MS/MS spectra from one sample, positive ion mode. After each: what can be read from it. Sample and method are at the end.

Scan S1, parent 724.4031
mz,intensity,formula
127.0857,8,C6H11N2O+
155.0805,39,C7H11N2O2+
183.1492,27,C10H19N2O+
184.1512,6,
211.1434,7,C11H19N2O2+
217.1356,13,
229.1572,6,C16H21O+
240.1727,9,C17H22N+
244.1283,11,
245.1271,7,C14H17N2O2+
252.1336,12,C12H18N3O3+
337.2225,29,
338.2217,6,C21H28N3O+
365.2189,10,
480.2808,39,
481.2820,13,
609.3417,9,
724.4037,100,precursor
Assignment: Likely formula C37H53N7O8 ([M+H]+, ion C37H54N7O8+). (p = 0.94). tR 2.7 min.
Structure candidates for C37H53N7O8 [M+H]+, most likely first: CCC(C)C(NC(=O)C1CCCN1C(=O)CNC(=O)C1CCCN1C(=O)C(Cc1ccccc1)NC(=O)C1CCCN1)C(=O)N1CCCC1C(=O)O (in silico), p=0.15; CC(C)CC(NC(=O)C1CCCN1C(=O)CNC(=O)C1CCCN1C(=O)C(Cc1ccccc1)NC(=O)C1CCCN1)C(=O)N1CCCC1C(=O)O (in silico), p=0.03; not listed, p=0.82

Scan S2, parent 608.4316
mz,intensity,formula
95.0830,4,
123.1155,4,C9H15+
197.0424,5,C9H9O5+
197.1893,4,C13H25O+
212.1983,6,
240.2319,5,C15H30NO+
271.2118,4,
271.8649,6,
285.2360,6,
302.8278,5,
305.9736,5,
394.8897,5,
443.9837,4,
467.4091,100,C29H55O4+
467.5046,5,
468.4104,35,
469.4178,14,
524.7916,6,
Assignment: PE 26:0, C31H62NO8P, [M+H]+; phosphatidylethanolamine by its class-specific fragments. Only the total of carbons and double bonds is known. tR 7.4 min.

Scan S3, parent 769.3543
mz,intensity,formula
86.0970,3,C5H12N+
120.0819,2,
233.1276,2,
261.1181,2,
366.1768,4,
376.1869,3,
383.2275,3,
398.1694,5,
412.1769,3,
463.2287,3,
509.2422,8,
510.2502,3,
511.2551,4,
626.2879,11,C36H40N3O7+
627.2939,2,
672.3019,17,
673.3029,9,
769.3522,100,precursor
Assignment: Likely formula C39H50N6O9 ([M+Na]+, ion C39H50N6NaO9+). This ion alone may not settle the call. (p = 0.92). tR 2.9 min.

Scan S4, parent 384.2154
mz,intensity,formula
81.0717,7,
95.0837,9,
166.2177,10,
185.0080,7,
197.1304,7,
211.1983,9,
212.2110,9,
224.0683,8,C7H15NO5P+
229.1476,9,
243.1940,100,C14H27O3+
244.1960,8,
245.0773,7,C7H18O7P+
300.9211,7,
315.1131,8,
321.0510,7,
337.0487,8,
356.9911,9,
382.2542,7,
Assignment: Lipid: LPE 11:0 (C16H34NO7P, [M+H]+). Branching and the place of the chain on the backbone are not determined. tR 3.2 min.

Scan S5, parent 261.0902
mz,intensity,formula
84.0454,40,C4H6NO+
86.0690,8,
86.0963,27,C5H12N+
132.0793,16,C9H10N+
133.0306,22,C5H9O2S+
136.0730,11,
147.1163,10,
150.0577,100,C5H12NO2S+
151.0486,7,C7H7N2O2+
157.1358,25,
158.1327,9,
167.0795,96,
169.0834,8,
205.0681,8,
213.0868,55,C9H13N2O4+ (loss of CH4S)
244.1695,10,
245.0939,18,
261.0939,18,
Assignment: Likely formula C10H16N2O4S ([M+H]+, ion C10H17N2O4S+). (p = 0.91). tR 0.9 min.
Structure candidates for C10H16N2O4S [M+H]+, most likely first: PyroGlu-Met, CSCCC(NC(=O)C1CCC(=O)N1)C(=O)O, p=0.23; not listed, p=0.77

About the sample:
Study organism: Homo sapiens
Mass spectrometer: maXis
Study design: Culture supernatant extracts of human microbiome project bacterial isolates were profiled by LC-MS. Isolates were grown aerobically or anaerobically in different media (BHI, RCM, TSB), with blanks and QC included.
Extract: SPE, 100% methanol elution
Strain: Prevotella denticola F0289, Oral Taxon 291
Material: culture supernatant
Method: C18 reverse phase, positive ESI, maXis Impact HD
Medium: tryptic soy broth
Setting: anaerobic
Dataset: HMP cultures full set
MassIVE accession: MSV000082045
